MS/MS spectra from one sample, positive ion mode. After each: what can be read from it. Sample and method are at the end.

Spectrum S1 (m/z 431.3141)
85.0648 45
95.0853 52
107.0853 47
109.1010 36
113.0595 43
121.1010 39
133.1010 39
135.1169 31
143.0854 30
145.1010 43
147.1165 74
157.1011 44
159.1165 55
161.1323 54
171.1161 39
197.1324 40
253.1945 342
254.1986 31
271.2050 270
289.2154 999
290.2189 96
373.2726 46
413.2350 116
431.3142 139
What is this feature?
Ion formula C27H43O4+; adduct and structure open. (p = 1.00). Elutes at 5.8 min.
Assigned peaks: 431.3142 = C27H43O4+ (precursor); 373.2726 = C24H37O3+ (C3H6O lost); 289.2154 = C19H29O2+; 271.2050 = C19H27O+; 253.1945 = C19H25+; 161.1323 = C12H17+; 159.1165 = C12H15+; 157.1011 = C12H13+; 147.1165 = C11H15+; 145.1010 = C11H13+; 113.0595 = C6H9O2+; 107.0853 = C8H11+; 95.0853 = C7H11+; 85.0648 = C5H9O+

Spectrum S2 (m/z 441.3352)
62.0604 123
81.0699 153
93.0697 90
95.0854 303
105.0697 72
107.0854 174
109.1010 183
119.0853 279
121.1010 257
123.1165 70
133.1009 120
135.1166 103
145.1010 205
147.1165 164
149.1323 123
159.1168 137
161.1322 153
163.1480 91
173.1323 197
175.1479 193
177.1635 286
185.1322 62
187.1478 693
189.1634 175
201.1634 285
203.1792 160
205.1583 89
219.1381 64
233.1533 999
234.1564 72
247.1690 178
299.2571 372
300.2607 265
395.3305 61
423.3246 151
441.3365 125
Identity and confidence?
Ion formula C29H45O3+; adduct and structure open. Class: Prenol lipids. (p = 1.00). Elutes at 5.8 min.
Assigned peaks: 441.3365 = C29H45O3+ (precursor); 423.3246 = C29H43O2+ (H2O lost); 395.3305 = C28H43O+ (CH2O2 lost); 299.2571 = C18H35O3+; 247.1690 = C16H23O2+; 233.1533 = C15H21O2+; 219.1381 = C14H19O2+; 205.1583 = C14H21O+; 203.1792 = C15H23+; 201.1634 = C15H21+; 189.1634 = C14H21+; 187.1478 = C14H19+; 185.1322 = C14H17+; 177.1635 = C13H21+; 175.1479 = C13H19+; 173.1323 = C13H17+; 163.1480 = C12H19+; 161.1322 = C12H17+; 159.1168 = C12H15+; 149.1323 = C11H17+; 147.1165 = C11H15+; 145.1010 = C11H13+; 135.1166 = C10H15+; 133.1009 = C10H13+; 123.1165 = C9H15+; 121.1010 = C9H13+; 119.0853 = C9H11+; 109.1010 = C8H13+; 107.0854 = C8H11+; 105.0697 = C8H9+; 95.0854 = C7H11+; 93.0697 = C7H9+; 81.0699 = C6H9+

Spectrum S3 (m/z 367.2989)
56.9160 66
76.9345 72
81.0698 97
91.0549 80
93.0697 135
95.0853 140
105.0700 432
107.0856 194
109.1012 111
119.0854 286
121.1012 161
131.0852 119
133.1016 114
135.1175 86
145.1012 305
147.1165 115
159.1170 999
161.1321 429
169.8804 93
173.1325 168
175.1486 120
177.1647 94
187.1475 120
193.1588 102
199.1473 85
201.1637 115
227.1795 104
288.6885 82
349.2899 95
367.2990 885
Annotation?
Ion formula C26H39O+; adduct and structure open. (p = 0.94). Elutes at 5.8 min.
Assigned peaks: 367.2990 = C26H39O+ (precursor); 349.2899 = C26H37+ (H2O lost); 227.1795 = C17H23+; 201.1637 = C15H21+; 199.1473 = C15H19+; 193.1588 = C13H21O+; 187.1475 = C14H19+; 175.1486 = C13H19+; 173.1325 = C13H17+; 161.1321 = C12H17+; 159.1170 = C12H15+; 147.1165 = C11H15+; 145.1012 = C11H13+; 135.1175 = C10H15+; 133.1016 = C10H13+; 131.0852 = C10H11+; 121.1012 = C9H13+; 119.0854 = C9H11+; 109.1012 = C8H13+; 107.0856 = C8H11+; 105.0700 = C8H9+; 95.0853 = C7H11+; 93.0697 = C7H9+; 91.0549 = C7H7+; 81.0698 = C6H9+

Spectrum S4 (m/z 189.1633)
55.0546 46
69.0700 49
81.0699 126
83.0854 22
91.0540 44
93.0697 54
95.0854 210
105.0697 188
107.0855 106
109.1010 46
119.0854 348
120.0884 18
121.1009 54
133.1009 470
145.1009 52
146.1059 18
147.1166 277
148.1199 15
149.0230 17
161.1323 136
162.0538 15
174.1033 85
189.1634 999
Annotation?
Ion formula C14H21+; adduct and structure open. (p = 1.00). Elutes at 5.8 min.
Assigned peaks: 189.1634 = C14H21+ (precursor); 161.1323 = C12H17+ (C2H4 lost); 147.1166 = C11H15+ (C3H6 lost); 145.1009 = C11H13+ (C3H8 lost); 133.1009 = C10H13+ (C4H8 lost); 121.1009 = C9H13+ (C5H8 lost); 119.0854 = C9H11+ (C5H10 lost); 109.1010 = C8H13+ (C6H8 lost); 107.0855 = C8H11+ (C6H10 lost); 105.0697 = C8H9+ (C6H12 lost); 95.0854 = C7H11+ (C7H10 lost); 93.0697 = C7H9+ (C7H12 lost); 91.0540 = C7H7+ (C7H14 lost); 83.0854 = C6H11+; 81.0699 = C6H9+; 69.0700 = C5H9+; 55.0546 = C4H7+

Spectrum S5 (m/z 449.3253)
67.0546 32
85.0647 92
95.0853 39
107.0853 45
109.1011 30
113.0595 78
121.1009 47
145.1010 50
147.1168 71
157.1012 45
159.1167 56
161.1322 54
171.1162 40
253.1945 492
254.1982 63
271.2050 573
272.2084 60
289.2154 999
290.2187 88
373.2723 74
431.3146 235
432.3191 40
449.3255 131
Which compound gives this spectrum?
Ion formula C27H45O5+; adduct and structure open. Class: Steroids and steroid derivatives. (p = 1.00). Elutes at 5.7 min.
Assigned peaks: 449.3255 = C27H45O5+ (precursor); 431.3146 = C27H43O4+ (H2O lost); 373.2723 = C24H37O3+ (C3H8O2 lost); 289.2154 = C19H29O2+; 271.2050 = C19H27O+; 161.1322 = C12H17+; 159.1167 = C12H15+; 157.1012 = C12H13+; 147.1168 = C11H15+; 145.1010 = C11H13+; 121.1009 = C9H13+; 113.0595 = C6H9O2+; 107.0853 = C8H11+; 85.0647 = C5H9O+

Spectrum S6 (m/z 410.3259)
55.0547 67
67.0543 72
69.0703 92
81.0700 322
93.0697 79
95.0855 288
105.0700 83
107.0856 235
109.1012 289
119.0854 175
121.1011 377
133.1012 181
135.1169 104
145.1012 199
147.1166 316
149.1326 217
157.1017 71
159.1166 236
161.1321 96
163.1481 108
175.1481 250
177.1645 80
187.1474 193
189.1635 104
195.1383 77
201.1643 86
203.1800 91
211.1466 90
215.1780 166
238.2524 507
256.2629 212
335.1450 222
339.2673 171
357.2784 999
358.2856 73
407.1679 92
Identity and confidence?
Ion formula C24H44NO4+; adduct and structure open. Class: Steroids and steroid derivatives. (p = 1.00). Elutes at 5.8 min.
Assigned peaks: 357.2784 = C24H37O2+ (2 H2O + NH3 lost); 339.2673 = C24H35O+ (H9NO3 lost); 256.2629 = C16H34NO+; 238.2524 = C16H32N+; 203.1800 = C15H23+; 201.1643 = C15H21+; 195.1383 = C12H19O2+; 189.1635 = C14H21+; 187.1474 = C14H19+; 177.1645 = C13H21+; 175.1481 = C13H19+; 163.1481 = C12H19+; 161.1321 = C12H17+; 159.1166 = C12H15+; 157.1017 = C12H13+; 149.1326 = C11H17+; 147.1166 = C11H15+; 145.1012 = C11H13+; 135.1169 = C10H15+; 133.1012 = C10H13+; 121.1011 = C9H13+; 119.0854 = C9H11+; 109.1012 = C8H13+; 107.0856 = C8H11+; 105.0700 = C8H9+; 95.0855 = C7H11+; 93.0697 = C7H9+; 81.0700 = C6H9+; 69.0703 = C5H9+; 67.0543 = C5H7+; 55.0547 = C4H7+

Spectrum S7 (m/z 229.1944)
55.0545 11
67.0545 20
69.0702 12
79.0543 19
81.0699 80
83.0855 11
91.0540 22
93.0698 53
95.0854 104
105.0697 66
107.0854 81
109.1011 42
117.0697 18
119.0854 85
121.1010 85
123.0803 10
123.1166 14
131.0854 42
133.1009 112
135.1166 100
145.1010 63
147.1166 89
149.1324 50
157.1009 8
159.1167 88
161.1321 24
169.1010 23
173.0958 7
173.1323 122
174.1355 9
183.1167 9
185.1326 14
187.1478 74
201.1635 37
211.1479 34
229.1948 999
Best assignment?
Ion formula C17H25+; adduct and structure open. (p = 0.99). Elutes at 5.8 min.
Assigned peaks: 229.1948 = C17H25+ (precursor); 201.1635 = C15H21+ (C2H4 lost); 187.1478 = C14H19+ (C3H6 lost); 185.1326 = C14H17+ (C3H8 lost); 173.1323 = C13H17+ (C4H8 lost); 161.1321 = C12H17+ (C5H8 lost); 159.1167 = C12H15+ (C5H10 lost); 157.1009 = C12H13+ (C5H12 lost); 149.1324 = C11H17+ (C6H8 lost); 147.1166 = C11H15+ (C6H10 lost); 145.1010 = C11H13+ (C6H12 lost); 135.1166 = C10H15+ (C7H10 lost); 133.1009 = C10H13+ (C7H12 lost); 131.0854 = C10H11+ (C7H14 lost); 123.1166 = C9H15+; 121.1010 = C9H13+; 119.0854 = C9H11+; 117.0697 = C9H9+; 109.1011 = C8H13+; 107.0854 = C8H11+; 105.0697 = C8H9+; 95.0854 = C7H11+; 93.0698 = C7H9+; 91.0540 = C7H7+; 83.0855 = C6H11+; 81.0699 = C6H9+; 79.0543 = C6H7+; 69.0702 = C5H9+; 67.0545 = C5H7+; 55.0545 = C4H7+

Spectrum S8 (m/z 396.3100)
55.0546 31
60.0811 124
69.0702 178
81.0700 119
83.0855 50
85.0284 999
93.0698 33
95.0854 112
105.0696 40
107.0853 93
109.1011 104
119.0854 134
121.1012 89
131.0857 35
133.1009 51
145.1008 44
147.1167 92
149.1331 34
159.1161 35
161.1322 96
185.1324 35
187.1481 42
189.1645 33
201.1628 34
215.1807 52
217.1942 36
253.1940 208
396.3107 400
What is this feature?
Ion formula C23H42NO4+; adduct and structure open. (p = 0.93). Elutes at 5.9 min.
Assigned peaks: 396.3107 = C23H42NO4+ (precursor); 187.1481 = C14H19+; 161.1322 = C12H17+; 147.1167 = C11H15+; 145.1008 = C11H13+; 133.1009 = C10H13+; 121.1012 = C9H13+; 119.0854 = C9H11+; 109.1011 = C8H13+; 107.0853 = C8H11+; 105.0696 = C8H9+; 95.0854 = C7H11+; 85.0284 = C4H5O2+; 83.0855 = C6H11+; 81.0700 = C6H9+; 69.0702 = C5H9+; 60.0811 = C3H10N+

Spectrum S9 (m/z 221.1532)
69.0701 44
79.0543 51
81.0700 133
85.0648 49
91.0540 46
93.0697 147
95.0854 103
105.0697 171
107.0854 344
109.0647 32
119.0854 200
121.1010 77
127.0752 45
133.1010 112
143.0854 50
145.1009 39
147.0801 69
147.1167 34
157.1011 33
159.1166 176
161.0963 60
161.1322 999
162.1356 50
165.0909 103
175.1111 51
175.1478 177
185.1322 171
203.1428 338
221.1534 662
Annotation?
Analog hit: Walleminone | C=C1CC(O)C(O)C(C)C(=O)CC2C1CC2(C)C | [M+H-H2O]+ | delta -14.0157 | -CH2. Ion formula C14H21O2+. Treat the relationship as a lead only. Elutes at 5.8 min.
Assigned peaks: 221.1534 = C14H21O2+ (precursor); 203.1428 = C14H19O+ (H2O lost); 185.1322 = C14H17+ (2 H2O lost); 175.1478 = C13H19+ (CH2O2 lost); 175.1111 = C12H15O+ (C2H6O lost); 165.0909 = C10H13O2+ (C4H8 lost); 161.1322 = C12H17+ (C2H4O2 lost); 161.0963 = C11H13O+ (C3H8O lost); 159.1166 = C12H15+ (C2H6O2 lost); 157.1011 = C12H13+ (C2H8O2 lost); 147.1167 = C11H15+ (C3H6O2 lost); 147.0801 = C10H11O+ (C4H10O lost); 145.1009 = C11H13+ (C3H8O2 lost); 143.0854 = C11H11+ (C3H10O2 lost); 133.1010 = C10H13+ (C4H8O2 lost); 127.0752 = C7H11O2+ (C7H10 lost); 121.1010 = C9H13+; 119.0854 = C9H11+; 109.0647 = C7H9O+; 107.0854 = C8H11+; 105.0697 = C8H9+; 95.0854 = C7H11+; 93.0697 = C7H9+; 91.0540 = C7H7+; 81.0700 = C6H9+; 79.0543 = C6H7+; 69.0701 = C5H9+

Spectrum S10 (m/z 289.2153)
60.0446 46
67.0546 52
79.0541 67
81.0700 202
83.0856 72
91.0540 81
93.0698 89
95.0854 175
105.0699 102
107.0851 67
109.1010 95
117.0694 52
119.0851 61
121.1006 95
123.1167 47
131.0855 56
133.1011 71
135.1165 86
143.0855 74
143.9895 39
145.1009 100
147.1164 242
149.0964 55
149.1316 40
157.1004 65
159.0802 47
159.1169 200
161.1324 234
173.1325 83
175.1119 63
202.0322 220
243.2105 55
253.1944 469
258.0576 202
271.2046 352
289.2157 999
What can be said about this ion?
Ion formula C19H29O2+; adduct and structure open. Class: Steroids and steroid derivatives. (p = 1.00). Elutes at 5.7 min.
Assigned peaks: 289.2157 = C19H29O2+ (precursor); 271.2046 = C19H27O+ (H2O lost); 253.1944 = C19H25+ (2 H2O lost); 243.2105 = C18H27+ (CH2O2 lost); 175.1119 = C12H15O+; 173.1325 = C13H17+; 161.1324 = C12H17+; 159.1169 = C12H15+; 159.0802 = C11H11O+; 157.1004 = C12H13+; 149.1316 = C11H17+; 149.0964 = C10H13O+; 147.1164 = C11H15+; 145.1009 = C11H13+; 143.0855 = C11H11+; 135.1165 = C10H15+; 133.1011 = C10H13+; 131.0855 = C10H11+; 123.1167 = C9H15+; 121.1006 = C9H13+; 119.0851 = C9H11+; 117.0694 = C9H9+; 109.1010 = C8H13+; 107.0851 = C8H11+; 105.0699 = C8H9+; 95.0854 = C7H11+; 93.0698 = C7H9+; 91.0540 = C7H7+; 83.0856 = C6H11+; 81.0700 = C6H9+; 79.0541 = C6H7+; 67.0546 = C5H7+

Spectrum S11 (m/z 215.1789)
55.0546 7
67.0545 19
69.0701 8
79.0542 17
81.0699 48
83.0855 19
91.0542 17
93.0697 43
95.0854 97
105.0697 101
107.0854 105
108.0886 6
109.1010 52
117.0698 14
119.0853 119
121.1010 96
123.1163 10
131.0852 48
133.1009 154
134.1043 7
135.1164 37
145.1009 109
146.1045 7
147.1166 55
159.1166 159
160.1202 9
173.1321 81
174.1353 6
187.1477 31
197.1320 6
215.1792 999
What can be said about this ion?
Ion formula C16H23+; adduct and structure open. (p = 1.00). Elutes at 5.7 min.
Assigned peaks: 215.1792 = C16H23+ (precursor); 187.1477 = C14H19+ (C2H4 lost); 173.1321 = C13H17+ (C3H6 lost); 159.1166 = C12H15+ (C4H8 lost); 147.1166 = C11H15+ (C5H8 lost); 145.1009 = C11H13+ (C5H10 lost); 135.1164 = C10H15+ (C6H8 lost); 133.1009 = C10H13+ (C6H10 lost); 131.0852 = C10H11+ (C6H12 lost); 123.1163 = C9H15+ (C7H8 lost); 121.1010 = C9H13+ (C7H10 lost); 119.0853 = C9H11+ (C7H12 lost); 117.0698 = C9H9+ (C7H14 lost); 109.1010 = C8H13+; 107.0854 = C8H11+; 105.0697 = C8H9+; 95.0854 = C7H11+; 93.0697 = C7H9+; 91.0542 = C7H7+; 83.0855 = C6H11+; 81.0699 = C6H9+; 79.0542 = C6H7+; 69.0701 = C5H9+; 67.0545 = C5H7+; 55.0546 = C4H7+

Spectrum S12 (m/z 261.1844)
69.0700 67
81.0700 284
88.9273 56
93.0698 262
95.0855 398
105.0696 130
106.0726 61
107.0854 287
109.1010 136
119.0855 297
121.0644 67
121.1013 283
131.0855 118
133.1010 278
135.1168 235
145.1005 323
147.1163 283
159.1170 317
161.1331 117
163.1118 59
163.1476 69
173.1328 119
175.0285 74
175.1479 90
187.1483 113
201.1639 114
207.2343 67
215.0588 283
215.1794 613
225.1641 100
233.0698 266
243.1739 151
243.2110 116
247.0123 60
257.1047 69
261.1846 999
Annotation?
Ion formula C17H25O2+; adduct and structure open. May be an in-source fragment. (p = 1.00). Elutes at 5.8 min.
Assigned peaks: 261.1846 = C17H25O2+ (precursor); 243.1739 = C17H23O+ (H2O lost); 225.1641 = C17H21+ (2 H2O lost); 215.1794 = C16H23+ (CH2O2 lost); 201.1639 = C15H21+ (C2H4O2 lost); 187.1483 = C14H19+ (C3H6O2 lost); 175.1479 = C13H19+ (C4H6O2 lost); 173.1328 = C13H17+ (C4H8O2 lost); 163.1476 = C12H19+ (C5H6O2 lost); 163.1118 = C11H15O+ (C6H10O lost); 161.1331 = C12H17+; 159.1170 = C12H15+; 147.1163 = C11H15+; 145.1005 = C11H13+; 135.1168 = C10H15+; 133.1010 = C10H13+; 131.0855 = C10H11+; 121.1013 = C9H13+; 121.0644 = C8H9O+; 119.0855 = C9H11+; 109.1010 = C8H13+; 107.0854 = C8H11+; 105.0696 = C8H9+; 95.0855 = C7H11+; 93.0698 = C7H9+; 81.0700 = C6H9+; 69.0700 = C5H9+

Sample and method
Organism: Mus musculus
Acquired on: Q Exactive
Preparation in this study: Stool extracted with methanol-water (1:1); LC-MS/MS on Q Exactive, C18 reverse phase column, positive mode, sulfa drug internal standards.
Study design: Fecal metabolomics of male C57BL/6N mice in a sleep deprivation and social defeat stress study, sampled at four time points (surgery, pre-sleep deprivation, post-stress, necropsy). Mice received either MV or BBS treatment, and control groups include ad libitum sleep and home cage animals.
Time: pre sleep deprivation
Material: stool
Method: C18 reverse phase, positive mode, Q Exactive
Treatment: MV
Sleep: ad libitum
Strain: C57BL/6N
Extract: methanol-water (1:1)
Latitude and longitude as deposited: 42.06 N, 87.67 W
Study: ONR Primary - Stool
